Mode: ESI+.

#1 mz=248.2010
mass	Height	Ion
69.070	119	C5H9+
83.086	275	C6H11+
97.101	107	C7H13+
111.081	127	C7H11O+
121.101	201	C9H13+
148.112	132	C10H14N+
225.079	121
230.191	509	C16H24N+ (loss of H2O)
243.090	149
248.201	999	C16H26NO+ (precursor)
Annotation: The ion is C16H26NO+. Retention time: 6.0 min.

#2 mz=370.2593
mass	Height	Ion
72.081	121	C4H10N+
81.070	66	C6H9+
84.045	292	C4H6NO+
102.055	279	C4H8NO2+
121.101	152	C9H13+
130.050	746	C5H8NO3+
135.117	85	C10H15+
148.061	999	C5H10NO4+
205.196	76	C15H25+
370.260	215	C20H36NO5+ (precursor)
Annotation: Ion C20H36NO5+, likely [M+H]+ of C20H35NO5; structure open. Likely class: Carboxylic acids and derivatives. Retention time: 6.3 min.

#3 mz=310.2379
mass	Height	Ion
67.055	113	C5H7+
81.070	93	C6H9+
86.097	999	C5H12N+
95.086	171	C7H11+
109.101	60	C8H13+
132.102	682	C6H14NO2+
161.133	87	C12H17+
208.170	71	C13H22NO+
264.233	424	C17H30NO+ (loss of CH2O2)
310.239	129	C18H32NO3+ (precursor)
Annotation: The ion is C18H32NO3+. Likely class: Carboxylic acids and derivatives. Retention time: 6.3 min.

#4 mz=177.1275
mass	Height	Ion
79.055	161	C6H7+ (loss of C6H10O)
81.070	195	C6H9+ (loss of C6H8O)
93.070	274	C7H9+ (loss of C5H8O)
107.049	259	C7H7O+ (loss of C5H10)
107.086	185	C8H11+ (loss of C4H6O)
117.070	166	C9H9+ (loss of C3H8O)
121.101	160	C9H13+ (loss of C3H4O)
149.133	182	C11H17+ (loss of CO)
159.117	250	C12H15+ (loss of H2O)
177.128	999	C12H17O+ (precursor)
Annotation: The ion is C12H17O+. Retention time: 6.0 min.

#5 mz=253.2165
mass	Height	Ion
67.055	278	C5H7+
69.070	420	C5H9+
71.086	999	C5H11+
81.070	510	C6H9+
83.086	269	C6H11+
93.070	262	C7H9+
95.086	478	C7H11+
99.081	777	C6H11O+
121.101	499	C9H13+
253.217	270	C16H29O2+ (precursor)
Annotation: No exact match. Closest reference: FA 18:2;O ([M+H-H2O]+ 279.2319), shifted by -26.0157 (-C2H2). That gives C16H29O2+. The formula is firmer than the structure. Retention time: 6.3 min.

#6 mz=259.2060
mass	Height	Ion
81.070	127	C6H9+
91.054	341	C7H7+
105.070	152	C8H9+
117.070	297	C9H9+
131.086	334	C10H11+
133.101	149	C10H13+
145.101	185	C11H13+
147.117	188	C11H15+
241.196	293	C18H25+ (loss of H2O)
259.206	999	C18H27O+ (precursor)
Annotation: The ion is C18H27O+. Likely class: Fatty Acyls. Retention time: 6.2 min.

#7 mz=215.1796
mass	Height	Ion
95.086	78	C7H11+
119.086	87	C9H11+ (loss of C7H12)
121.101	117	C9H13+ (loss of C7H10)
131.086	79	C10H11+ (loss of C6H12)
133.101	241	C10H13+ (loss of C6H10)
145.101	121	C11H13+ (loss of C5H10)
159.117	129	C12H15+ (loss of C4H8)
173.133	99	C13H17+ (loss of C3H6)
187.148	72	C14H19+ (loss of C2H4)
215.180	999	C16H23+ (precursor)
Annotation: The ion is C16H23+. Retention time: 5.9 min.

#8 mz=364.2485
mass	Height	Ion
57.070	60	C4H9+
95.086	42	C7H11+
119.049	55	C8H7O+
123.044	75	C7H7O2+
136.076	999	C8H10NO+
147.044	60	C9H7O2+
165.055	566	C9H9O3+
182.081	787	C9H12NO3+
Annotation: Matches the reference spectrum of N-Dodecanoyl-L-Tyrosine. Formula C21H33NO4, ion [M+H]+, structure CCCCCCCCCCCC(=O)NC(Cc1ccc(O)cc1)C(=O)O. The spectrum does not place double bonds or branches. (Carboxylic acids and derivatives). Retention time: 6.0 min.

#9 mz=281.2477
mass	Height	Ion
57.070	559	C4H9+
67.055	530	C5H7+
69.070	618	C5H9+
71.086	633	C5H11+
81.070	999	C6H9+
83.086	688	C6H11+
95.086	935	C7H11+
97.101	536	C7H13+
109.101	550	C8H13+
121.101	437	C9H13+
Annotation: The ion is C18H33O2+. Likely class: Fatty Acyls. Retention time: 6.0 min.
Ranked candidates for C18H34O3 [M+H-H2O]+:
10-Oxooctadecanoic acid, CCCCCCCCC(=O)CCCCCCCCC(=O)O 30%
FA 18:1+1O, CCCCCCCCC1OC1CCCCCCCC(=O)O 3%
none of these 67%

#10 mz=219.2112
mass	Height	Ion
81.070	314	C6H9+
93.070	303	C7H9+
95.086	326	C7H11+
107.086	357	C8H11+
109.101	181	C8H13+
121.101	531	C9H13+ (loss of C7H14)
135.117	545	C10H15+ (loss of C6H12)
149.133	452	C11H17+ (loss of C5H10)
163.148	275	C12H19+ (loss of C4H8)
219.211	999	C16H27+ (precursor)
Annotation: The ion is C16H27+. Retention time: 6.2 min.

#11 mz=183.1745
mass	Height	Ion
55.055	192	C4H7+
67.055	373	C5H7+
69.070	88	C5H9+
81.070	393	C6H9+
83.086	267	C6H11+
85.065	46	C5H9O+ (loss of C7H14)
95.086	999	C7H11+ (loss of C5H12O)
97.101	91	C7H13+ (loss of C5H10O)
109.101	382	C8H13+ (loss of C4H10O)
123.117	62	C9H15+ (loss of C3H8O)
Annotation: Ion C12H23O+, likely [M+H]+ of C12H22O; structure open. Retention time: 6.0 min.

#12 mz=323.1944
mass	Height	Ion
69.070	42	C5H9+
81.070	38	C6H9+
95.086	41	C7H11+
151.048	121	C5H8N2NaO2+
152.032	116	C5H7NNaO3+
169.059	163	C5H10N2NaO3+
179.143	38	C12H19O+
305.248	88
306.168	103	C15H25NNaO4+ (loss of NH3)
323.195	999	C15H28N2NaO4+ (precursor)
Annotation: Ion C15H28N2NaO4+, likely [M+Na]+ of C15H28N2O4; structure open. Likely class: Carboxylic acids and derivatives. Retention time: 6.6 min.
Ranked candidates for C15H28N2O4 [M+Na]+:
Gln-C10:0, CCCCCCCCCC(=O)NC(CCC(N)=O)C(=O)O 26%
none of these 74%

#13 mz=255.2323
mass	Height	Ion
57.070	737	C4H9+
69.070	934	C5H9+
71.086	578	C5H11+
81.070	838	C6H9+
83.086	999	C6H11+
95.086	732	C7H11+
97.101	807	C7H13+
135.117	695	C10H15+
149.133	645
219.211	785	C16H27+ (loss of 2 H2O)
Annotation: The ion is C16H31O2+. Likely class: Fatty Acyls. Retention time: 6.2 min.

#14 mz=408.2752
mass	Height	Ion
81.070	74	C6H9+
84.045	357	C4H6NO+
93.070	64	C7H9+
95.086	69	C7H11+
102.055	303	C4H8NO2+
107.086	57	C8H11+
121.101	72	C9H13+
130.050	703	C5H8NO3+
148.061	999	C5H10NO4+
261.222	128	C18H29O+
Annotation: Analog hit: FA 19:2 amide of glutamic acid | [M+H]+ | delta -16.0313 | -CH4. Likely C23H37NO5, observed as [M+H]+. Retention time: 6.4 min.

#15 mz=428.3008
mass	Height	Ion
57.070	96	C4H9+
81.070	90	C6H9+
83.086	89	C6H11+
84.045	545	C4H6NO+
97.101	113	C7H13+
102.055	649	C4H8NO2+
130.050	691	C5H8NO3+
141.127	85	C9H17O+
148.061	999	C5H10NO4+
299.259	214	C18H35O3+
Annotation: Ion C23H42NO6+, likely [M+H]+ of C23H41NO6; structure open. Likely class: Carboxylic acids and derivatives. Retention time: 6.2 min.

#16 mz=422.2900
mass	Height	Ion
84.045	252	C4H6NO+
102.055	244	C4H8NO2+
121.101	334	C9H13+
130.050	460	C5H8NO3+
135.117	173	C10H15+
145.101	177	C11H13+
148.061	999	C5H10NO4+
191.180	238	C14H23+
257.227	422	C19H29+
275.237	599	C19H31O+
Annotation: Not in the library, but it fragments like FA 16:3 amide of glutamic acid offset by +42.0470 = +C3H6. Ion C24H40NO5+, neutral C24H39NO5. Suggests C3H6 more (longer chain). Retention time: 5.9 min.

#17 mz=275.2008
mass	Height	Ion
91.054	161	C7H7+
95.049	139	C6H7O+
105.070	263	C8H9+
119.086	187	C9H11+
133.101	298	C10H13+
145.101	123	C11H13+
147.117	201	C11H15+
163.112	200	C11H15O+
257.190	138	C18H25O+ (loss of H2O)
275.201	999	C18H27O2+ (precursor)
Annotation: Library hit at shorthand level: FA 18:4;O | C18H28O3 | [M+H-H2O]+. The places of the oxygens and of any double bond are not determined. Class: fatty acid. Retention time: 6.1 min.

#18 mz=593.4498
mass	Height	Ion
70.065	136	C4H8N+
307.158	101
308.168	68
308.220	999	C16H31NNaO3+
325.169	314
326.172	204
Annotation: The ion is C32H62N2NaO6+. Another ion of the same compound would help confirm this. Retention time: 6.1 min.

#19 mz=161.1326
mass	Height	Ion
67.055	61	C5H7+ (loss of C7H10)
79.054	54	C6H7+ (loss of C6H10)
81.070	103	C6H9+ (loss of C6H8)
91.054	324	C7H7+ (loss of C5H10)
93.070	70	C7H9+ (loss of C5H8)
95.086	56	C7H11+ (loss of C5H6)
105.070	369	C8H9+ (loss of C4H8)
119.086	739	C9H11+ (loss of C3H6)
133.101	388	C10H13+ (loss of C2H4)
161.133	999	C12H17+ (precursor)
Annotation: The ion is C12H17+. Retention time: 6.0 min.

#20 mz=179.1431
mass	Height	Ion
67.055	153	C5H7+
81.070	331	C6H9+ (loss of C6H10O)
95.086	413	C7H11+ (loss of C5H8O)
105.070	125	C8H9+ (loss of C4H10O)
109.101	127	C8H13+ (loss of C4H6O)
119.086	235	C9H11+ (loss of C3H8O)
133.101	221	C10H13+ (loss of C2H6O)
135.117	159	C10H15+ (loss of C2H4O)
161.133	550	C12H17+ (loss of H2O)
179.143	999	C12H19O+ (precursor)
Annotation: The ion is C12H19O+. Retention time: 6.0 min.

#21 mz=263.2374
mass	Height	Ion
67.055	284
70.066	270
81.070	511	C6H9+
95.086	543	C7H11+
109.101	395	C8H13+
121.101	194	C9H13+
123.117	223	C9H15+
133.101	183	C10H13+
245.227	513	C18H29+ (loss of H2O)
263.238	999	C18H31O+ (precursor)
Annotation: C18H32O2, seen as [M+H-H2O]+: FA 18:2. Double-bond position and branching are not determined. Belongs to fatty acid. Retention time: 6.4 min.

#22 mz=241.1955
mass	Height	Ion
69.070	138	C5H9+
81.070	251	C6H9+
95.086	227	C7H11+
109.101	231	C8H13+
121.101	143	C9H13+
123.117	138	C9H15+
145.101	162	C11H13+ (loss of C7H12)
159.117	138	C12H15+ (loss of C6H10)
171.117	175	C13H15+ (loss of C5H10)
241.195	999	C18H25+ (precursor)
Annotation: The ion is C18H25+. Retention time: 6.2 min.

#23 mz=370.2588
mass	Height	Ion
98.060	353	C5H8NO+
116.071	317	C5H10NO2+
130.050	57	C5H8NO3+
144.066	999	C6H10NO3+
162.076	549	C6H12NO4+
Annotation: Ion C20H36NO5+, likely [M+H]+ of C20H35NO5; structure open. Likely class: Carboxylic acids and derivatives. Retention time: 5.9 min.

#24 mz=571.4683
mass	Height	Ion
86.097	819	C5H12N+
132.102	999	C6H14NO2+
240.232	98	C15H30NO+
286.238	146	C16H32NO3+
Annotation: The ion is C32H63N2O6+. Likely class: Carboxylic acids and derivatives. Retention time: 6.1 min.
Ranked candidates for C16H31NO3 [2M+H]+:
Leu-C10:0, CCCCCCCCCC(=O)NC(CC(C)C)C(=O)O 30%
2-(decanoylamino)hexanoic acid, CCCCCCCCCC(=O)NC(CCCC)C(=O)O 5%
2-(decanoylamino)-3-methylpentanoic acid, CCCCCCCCCC(=O)NC(C(=O)O)C(C)CC (in silico) 3%
none of these 62%

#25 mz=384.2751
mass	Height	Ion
69.070	43
81.070	57	C6H9+
83.086	48	C6H11+
84.045	377	C4H6NO+
95.086	47	C7H11+
102.055	324	C4H8NO2+
121.101	56	C9H13+
130.050	938	C5H8NO3+
135.117	47	C10H15+
148.061	999	C5H10NO4+
Annotation: FA 16:1 amide of glutamic acid, C21H37NO5, [M+H]+ (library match). (N-acyl amide). Retention time: 6.5 min.

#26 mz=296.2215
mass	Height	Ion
67.055	138	C5H7+
72.081	999	C4H10N+
81.070	115	C6H9+
95.086	211	C7H11+
109.101	69	C8H13+
118.086	793	C5H12NO2+
161.133	104	C12H17+
179.143	58	C12H19O+
250.217	501	C16H28NO+ (loss of CH2O2)
296.224	192	C17H30NO3+ (precursor)
Annotation: The ion is C17H30NO3+. Likely class: Carboxylic acids and derivatives. Retention time: 6.1 min.

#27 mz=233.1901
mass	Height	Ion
71.086	381	C5H11+
81.070	119	C6H9+
93.070	123	C7H9+
99.081	369	C6H11O+
119.086	201	C9H11+
121.101	126	C9H13+
133.101	121	C10H13+
135.117	138	C10H15+ (loss of C6H10O)
215.180	240	C16H23+ (loss of H2O)
233.190	999	C16H25O+ (precursor)
Annotation: The ion is C16H25O+. Retention time: 6.1 min.

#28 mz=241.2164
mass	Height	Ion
67.055	196	C5H7+
69.070	158	C5H9+
81.070	312	C6H9+
83.086	189	C6H11+
95.086	351	C7H11+
99.081	186	C6H11O+
109.101	405	C8H13+
123.117	197	C9H15+
135.117	225
241.217	999	C15H29O2+ (precursor)
Annotation: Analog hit: FA 18:1 | [M+H]+ | delta -42.0470 | -C3H6. That gives C15H28O2 ([M+H]+). Most simply C3H6 fewer (shorter chain), position undetermined. The link is tentative. Retention time: 6.3 min.

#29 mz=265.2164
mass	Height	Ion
67.055	768	C5H7+
81.070	999	C6H9+
93.070	106	C7H9+
95.086	822	C7H11+
109.101	533	C8H13+
121.101	121	C9H13+
123.117	450	C9H15+
137.133	138	C10H17+
173.133	112
265.216	519	C17H29O2+ (precursor)
Annotation: The ion is C17H29O2+. Retention time: 6.1 min.

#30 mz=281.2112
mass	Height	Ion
67.055	486	C5H7+
69.070	458	C5H9+
81.070	826	C6H9+
83.086	624	C6H11+
95.086	741	C7H11+
97.101	439	C7H13+
121.101	660	C9H13+
133.101	453	C10H13+
135.117	459	C10H15+
263.201	999	C17H27O2+ (loss of H2O)
Annotation: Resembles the [M+H-H2O]+ spectrum of 8-hydroxy-8-(3-octyloxiran-2-yl)octanoic acid (CCCCCCCCC1OC1C(O)CCCCCCC(=O)O, m/z 297.2424); the precursor differs by -CH4. That gives C17H29O3+. Treat the relationship as a lead only. Retention time: 5.9 min.

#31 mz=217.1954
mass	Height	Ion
91.054	158	C7H7+
95.086	179	C7H11+
105.070	163	C8H9+
119.086	251	C9H11+ (loss of C7H14)
121.101	183	C9H13+ (loss of C7H12)
133.101	384	C10H13+ (loss of C6H12)
135.117	198	C10H15+ (loss of C6H10)
147.117	293	C11H15+ (loss of C5H10)
161.133	258	C12H17+ (loss of C4H8)
217.196	999	C16H25+ (precursor)
Annotation: The ion is C16H25+. Retention time: 6.4 min.

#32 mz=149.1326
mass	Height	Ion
67.055	98	C5H7+ (loss of C6H10)
69.070	76	C5H9+ (loss of C6H8)
79.054	180	C6H7+ (loss of C5H10)
81.070	308	C6H9+ (loss of C5H8)
91.054	37	C7H7+ (loss of C4H10)
93.070	480	C7H9+ (loss of C4H8)
95.086	47	C7H11+ (loss of C4H6)
107.086	433	C8H11+ (loss of C3H6)
121.101	203	C9H13+ (loss of C2H4)
149.133	999	C11H17+ (precursor)
Annotation: The ion is C11H17+. Retention time: 6.0 min.

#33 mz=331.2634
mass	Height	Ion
81.070	100	C6H9+
95.086	138	C7H11+
107.086	134	C8H11+
119.086	128	C9H11+
121.101	102	C9H13+
133.101	103	C10H13+
161.133	96	C12H17+
191.143	120	C13H19O+
303.269	544	C21H35O+ (loss of CO)
331.263	999	C22H35O2+ (precursor)
Annotation: The ion is C22H35O2+. Retention time: 5.9 min.

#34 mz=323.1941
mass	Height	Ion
81.070	19
123.053	41	C4H8N2NaO+
151.048	163	C5H8N2NaO2+
152.032	170	C5H7NNaO3+
169.059	186	C5H10N2NaO3+
300.125	20
300.156	45
305.247	22
306.168	93	C15H25NNaO4+ (loss of NH3)
323.195	999	C15H28N2NaO4+ (precursor)
Annotation: Level 3: related to the [M+Na]+ ion of a known compound, CCCC(=O)NC(CCC(N)=O)C(=O)O, with +C6H12 (+84.0939 Da). So [M+Na]+ of C15H28N2O4. Treat the relationship as a lead only. Retention time: 6.2 min.

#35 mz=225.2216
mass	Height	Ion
67.055	107	C5H7+
69.070	186	C5H9+
71.086	999	C5H11+
81.070	225	C6H9+
83.086	120	C6H11+
95.086	232	C7H11+
99.081	842	C6H11O+
109.101	161	C8H13+
123.117	133	C9H15+
225.222	122	C15H29O+ (precursor)
Annotation: The ion is C15H29O+. Retention time: 6.4 min.

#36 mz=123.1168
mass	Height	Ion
56.965	64
67.055	293	C5H7+ (loss of C4H8)
79.018	135
79.055	80	C6H7+ (loss of C3H8)
81.070	999	C6H9+ (loss of C3H6)
88.023	101
95.049	179
95.086	98	C7H11+ (loss of C2H4)
123.117	302	C9H15+ (precursor)
Annotation: The ion is C9H15+. Retention time: 6.0 min.

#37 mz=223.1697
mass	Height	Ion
67.055	425	C5H7+
81.070	454	C6H9+
93.070	854	C7H9+
95.086	488	C7H11+
107.086	679	C8H11+
109.101	447	C8H13+
121.101	587	C9H13+
163.148	999	C12H19+ (loss of C2H4O2)
205.159	358	C14H21O+ (loss of H2O)
223.170	488	C14H23O2+ (precursor)
Annotation: The ion is C14H23O2+. Retention time: 6.4 min.

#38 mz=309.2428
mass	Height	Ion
69.070	72	C5H9+
71.086	128	C5H11+
81.070	120	C6H9+
93.070	112	C7H9+
95.086	93	C7H11+
99.081	96	C6H11O+
107.086	103	C8H11+
165.128	92	C11H17O+
291.232	297	C19H31O2+ (loss of H2O)
309.243	999	C19H33O3+ (precursor)
Annotation: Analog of FA 18:3;O; mass difference +14.0157, +CH2. Likely C19H32O3, observed as [M+H]+. Suggests one more CH2 (methylated form or homolog). Treat the relationship as a lead only. Retention time: 6.2 min.

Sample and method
Study organism: Bacteria
Acquired on: Q Exactive
Strain: JB182
Project: Cheese culture extracts 20190516
MassIVE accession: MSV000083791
